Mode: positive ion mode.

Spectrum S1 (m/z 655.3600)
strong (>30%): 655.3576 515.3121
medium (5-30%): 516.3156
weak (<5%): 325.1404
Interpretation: Not annotated. Retention time: 482 s.

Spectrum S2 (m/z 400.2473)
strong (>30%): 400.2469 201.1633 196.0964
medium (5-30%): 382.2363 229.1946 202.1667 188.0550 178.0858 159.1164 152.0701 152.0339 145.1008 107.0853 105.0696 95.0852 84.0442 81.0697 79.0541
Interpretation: Putatively Altersetin (C24H33NO4, [M+H]+): CC=CC=CC1C=CC2CC(C)CCC2C1(C)C(O)=C1C(=O)C(C(C)O)N=C1O The spectrum does not separate it from CC=CC=CC1C=CC2CC(C)CCC2C1(C)C(=O)c1c(O)[nH]c(C(C)O)c1O. Retention time: 464 s.

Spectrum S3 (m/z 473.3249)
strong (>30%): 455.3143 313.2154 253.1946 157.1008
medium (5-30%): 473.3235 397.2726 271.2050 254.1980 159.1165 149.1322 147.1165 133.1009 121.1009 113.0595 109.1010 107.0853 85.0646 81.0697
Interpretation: Composition C29H45O5+; not identified further. Retention time: 471 s.

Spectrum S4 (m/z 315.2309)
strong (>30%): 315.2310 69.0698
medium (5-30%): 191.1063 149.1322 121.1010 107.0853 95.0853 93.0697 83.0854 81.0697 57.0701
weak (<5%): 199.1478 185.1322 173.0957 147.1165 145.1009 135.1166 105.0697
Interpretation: Composition C21H31O2+; not identified further. Retention time: 478 s.

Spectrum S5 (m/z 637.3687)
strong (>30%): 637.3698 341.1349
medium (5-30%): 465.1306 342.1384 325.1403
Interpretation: No confident match or formula. Retention time: 483 s.

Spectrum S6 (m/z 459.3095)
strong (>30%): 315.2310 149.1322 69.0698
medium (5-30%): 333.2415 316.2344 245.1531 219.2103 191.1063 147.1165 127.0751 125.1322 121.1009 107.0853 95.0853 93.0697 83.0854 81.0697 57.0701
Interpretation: Composition C28H43O5+; not identified further. Likely class: Prenol lipids. Retention time: 475 s.

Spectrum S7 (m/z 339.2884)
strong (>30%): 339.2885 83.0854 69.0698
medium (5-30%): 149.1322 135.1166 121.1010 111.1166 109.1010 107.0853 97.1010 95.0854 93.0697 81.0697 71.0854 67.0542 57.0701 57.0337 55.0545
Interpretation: Composition C21H39O3+; not identified further. Likely class: Glycerolipids. Retention time: 479 s.

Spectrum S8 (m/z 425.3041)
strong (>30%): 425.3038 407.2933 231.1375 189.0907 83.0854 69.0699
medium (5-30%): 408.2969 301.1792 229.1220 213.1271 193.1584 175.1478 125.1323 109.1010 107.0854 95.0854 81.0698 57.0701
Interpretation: Fragments: 407.2933 C28H39O2+, 301.1792 C19H25O3+, 231.1375 C15H19O2+, 189.0907 C12H13O2+, 83.0854 C6H11+, 69.0699 C5H9+. Composition C28H41O3+; not identified further. Retention time: 479 s.

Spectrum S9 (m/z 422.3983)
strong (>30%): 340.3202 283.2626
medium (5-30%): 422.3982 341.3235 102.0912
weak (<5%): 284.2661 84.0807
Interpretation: Peaks explained: 340.3202 C21H42NO2+, 283.2626 C18H35O2+. Composition C27H52NO2+; not identified further. Retention time: 474 s.

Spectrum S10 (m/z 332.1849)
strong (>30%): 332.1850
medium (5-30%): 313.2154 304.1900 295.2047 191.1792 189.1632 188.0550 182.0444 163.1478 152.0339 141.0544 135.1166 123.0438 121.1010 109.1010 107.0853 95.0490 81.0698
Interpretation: Composition C19H26NO4+; not identified further. Retention time: 461 s.

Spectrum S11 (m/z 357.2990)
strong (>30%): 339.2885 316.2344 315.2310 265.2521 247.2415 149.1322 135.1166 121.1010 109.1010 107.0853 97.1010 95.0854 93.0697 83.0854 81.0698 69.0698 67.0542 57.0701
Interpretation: Peaks explained: 265.2521 C18H33O+, 135.1166 C10H15+, 121.1010 C9H13+, 95.0854 C7H11+. Ion C21H41O4+, likely [M+H]+ of C21H40O4; structure open. Likely class: Glycerolipids. Retention time: 479 s.

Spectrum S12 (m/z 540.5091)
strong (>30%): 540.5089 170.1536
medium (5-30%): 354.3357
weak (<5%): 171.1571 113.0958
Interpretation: Tentative composition C32H66N3O3+. Retention time: 462 s.

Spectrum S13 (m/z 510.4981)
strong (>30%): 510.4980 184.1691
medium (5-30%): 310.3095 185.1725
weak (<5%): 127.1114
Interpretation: Ion C31H64N3O2+, likely [M+H]+ of C31H63N3O2; structure open. Retention time: 465 s.
Possible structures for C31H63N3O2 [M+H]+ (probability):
CCCCCCCCCCCCCCCC(=O)NCCCCNCCCNC(=O)CCCCCCC (in silico): 0.20
something else: 0.80

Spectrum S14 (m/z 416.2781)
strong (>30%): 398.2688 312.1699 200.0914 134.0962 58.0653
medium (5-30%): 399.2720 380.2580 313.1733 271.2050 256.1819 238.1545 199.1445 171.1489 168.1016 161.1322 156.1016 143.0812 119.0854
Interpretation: Ion C25H38NO4+, likely [M+H]+ of C25H37NO4; structure open. Retention time: 474 s.
Possible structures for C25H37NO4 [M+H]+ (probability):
CC1CC(C)C2C(C=CC(C3(C)OC3C)C2C(=O)C2=C(O)C(C(C)C)N(C)C2=O)C1: 0.27
something else: 0.73

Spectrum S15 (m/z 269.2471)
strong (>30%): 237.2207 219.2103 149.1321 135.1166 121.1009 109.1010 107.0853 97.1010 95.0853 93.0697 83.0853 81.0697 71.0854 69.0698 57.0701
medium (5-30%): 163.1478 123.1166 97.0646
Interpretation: Fragments: 237.2207 C16H29O+, 219.2103 C16H27+, 135.1166 C10H15+, 97.1010 C7H13+, 83.0853 C6H11+, 69.0698 C5H9+. Composition C17H33O2+; not identified further. Likely class: Fatty Acyls. Retention time: 465 s.
Possible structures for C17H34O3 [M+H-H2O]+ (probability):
methyl 7-hydroxyhexadecanoate, CCCCCCCCCC(O)CCCCCC(=O)OC: 0.07
methyl 10-hydroxyhexadecanoate, CCCCCCC(O)CCCCCCCCC(=O)OC: 0.07
methyl 8-hydroxyhexadecanoate, CCCCCCCCC(O)CCCCCCC(=O)OC: 0.06
methyl 6-hydroxyhexadecanoate, CCCCCCCCCCC(O)CCCCC(=O)OC: 0.05
methyl 9-hydroxyhexadecanoate, CCCCCCCC(O)CCCCCCCC(=O)OC: 0.03
something else: 0.72

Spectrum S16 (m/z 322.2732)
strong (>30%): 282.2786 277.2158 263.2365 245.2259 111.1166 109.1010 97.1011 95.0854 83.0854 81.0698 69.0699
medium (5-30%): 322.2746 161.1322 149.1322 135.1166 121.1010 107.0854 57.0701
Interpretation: Composition C20H36NO2+; not identified further. Retention time: 485 s.

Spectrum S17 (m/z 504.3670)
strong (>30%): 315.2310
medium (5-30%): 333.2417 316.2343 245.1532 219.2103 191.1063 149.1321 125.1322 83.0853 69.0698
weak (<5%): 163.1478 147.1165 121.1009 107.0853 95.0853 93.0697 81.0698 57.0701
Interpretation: Peaks explained: 315.2310 C21H31O2+, 191.1063 C12H15O2+, 149.1321 C11H17+, 69.0698 C5H9+. Composition C30H50NO5+; not identified further. Retention time: 478 s.

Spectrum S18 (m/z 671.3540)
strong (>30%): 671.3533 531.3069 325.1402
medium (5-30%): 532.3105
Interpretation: Unknown. Retention time: 463 s.

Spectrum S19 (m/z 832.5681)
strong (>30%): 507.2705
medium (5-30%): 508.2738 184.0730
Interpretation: No confident match or formula. Retention time: 460 s.

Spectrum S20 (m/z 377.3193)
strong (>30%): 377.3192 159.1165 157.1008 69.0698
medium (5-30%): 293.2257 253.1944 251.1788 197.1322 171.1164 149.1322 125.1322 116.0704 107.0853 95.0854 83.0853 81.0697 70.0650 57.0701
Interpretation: Fragments: 159.1165 C12H15+, 157.1008 C12H13+, 83.0853 C6H11+, 69.0698 C5H9+. Precursor ion composition C28H41+; no structure assigned. Retention time: 465 s.

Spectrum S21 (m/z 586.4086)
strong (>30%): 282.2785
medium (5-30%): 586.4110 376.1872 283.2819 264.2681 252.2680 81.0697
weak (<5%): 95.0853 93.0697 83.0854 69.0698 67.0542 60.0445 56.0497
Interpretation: Composition C35H56NO6+; not identified further. Retention time: 461 s.

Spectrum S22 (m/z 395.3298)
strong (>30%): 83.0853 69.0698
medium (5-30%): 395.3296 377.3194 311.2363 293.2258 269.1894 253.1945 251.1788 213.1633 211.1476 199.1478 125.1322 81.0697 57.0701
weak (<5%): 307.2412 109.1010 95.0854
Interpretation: Composition C28H43O+; not identified further. Likely class: Steroids and steroid derivatives. Retention time: 467 s.

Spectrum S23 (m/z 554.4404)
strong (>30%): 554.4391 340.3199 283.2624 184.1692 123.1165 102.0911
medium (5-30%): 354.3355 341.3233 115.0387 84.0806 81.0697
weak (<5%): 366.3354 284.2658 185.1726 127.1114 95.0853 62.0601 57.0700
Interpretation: Composition C32H60NO6+; not identified further. Likely class: Fatty Acyls. Retention time: 476 s.

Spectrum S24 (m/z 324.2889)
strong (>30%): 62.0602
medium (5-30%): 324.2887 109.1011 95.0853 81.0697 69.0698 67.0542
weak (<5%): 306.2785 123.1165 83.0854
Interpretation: Fragments: 109.1011 C8H13+, 95.0853 C7H11+, 81.0697 C6H9+, 69.0698 C5H9+, 67.0542 C5H7+, 62.0602 C2H8NO+. Lipid NAE 18:2 (C20H37NO2, [M+H]+); chains and positions are not fixed. Retention time: 466 s.

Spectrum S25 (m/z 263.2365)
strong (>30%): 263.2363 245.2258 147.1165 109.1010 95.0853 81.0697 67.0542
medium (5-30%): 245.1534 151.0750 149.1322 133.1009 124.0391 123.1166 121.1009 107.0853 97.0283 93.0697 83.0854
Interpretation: Assigned ions: 109.1010 C8H13+, 95.0853 C7H11+, 81.0697 C6H9+, 67.0542 C5H7+. Composition C18H31O+; not identified further. Likely class: Fatty Acyls. Retention time: 461 s.

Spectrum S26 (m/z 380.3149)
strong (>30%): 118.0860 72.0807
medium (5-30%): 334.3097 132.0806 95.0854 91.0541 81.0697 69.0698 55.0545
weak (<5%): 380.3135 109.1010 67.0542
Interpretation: Ion C23H42NO3+, likely [M+H]+ of C23H41NO3; structure open. Likely class: Carboxylic acids and derivatives. Retention time: 471 s.

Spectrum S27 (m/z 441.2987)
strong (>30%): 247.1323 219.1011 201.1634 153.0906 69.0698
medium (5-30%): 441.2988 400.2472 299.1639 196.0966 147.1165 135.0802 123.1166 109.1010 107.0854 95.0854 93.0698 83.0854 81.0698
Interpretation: Main product ions: 247.1323 C15H19O3+, 219.1011 C13H15O3+, 201.1634 C15H21+, 69.0698 C5H9+. Composition C28H41O4+; not identified further. Retention time: 471 s.

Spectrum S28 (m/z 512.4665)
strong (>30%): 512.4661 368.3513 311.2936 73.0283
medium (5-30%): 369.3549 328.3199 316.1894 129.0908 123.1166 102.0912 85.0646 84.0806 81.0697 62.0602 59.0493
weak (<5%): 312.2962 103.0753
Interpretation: Composition C31H62NO4+; not identified further. Likely class: Fatty Acyls. Retention time: 481 s.

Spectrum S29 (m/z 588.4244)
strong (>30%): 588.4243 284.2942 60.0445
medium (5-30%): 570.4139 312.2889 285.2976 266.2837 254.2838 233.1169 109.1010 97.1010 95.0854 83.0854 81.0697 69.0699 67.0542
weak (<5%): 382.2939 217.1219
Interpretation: Tentative composition C35H58NO6+. Retention time: 485 s.

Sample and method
Species: Alternaria
MS platform: Q Exactive
Study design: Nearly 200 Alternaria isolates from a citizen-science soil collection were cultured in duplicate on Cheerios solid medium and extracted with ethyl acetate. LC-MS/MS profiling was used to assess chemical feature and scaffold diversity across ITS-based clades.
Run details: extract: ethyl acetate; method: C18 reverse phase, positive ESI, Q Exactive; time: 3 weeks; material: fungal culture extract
Data set: Chemical and Genetic Fungal Diversity
Tags: LCMS, ALTERNARIA
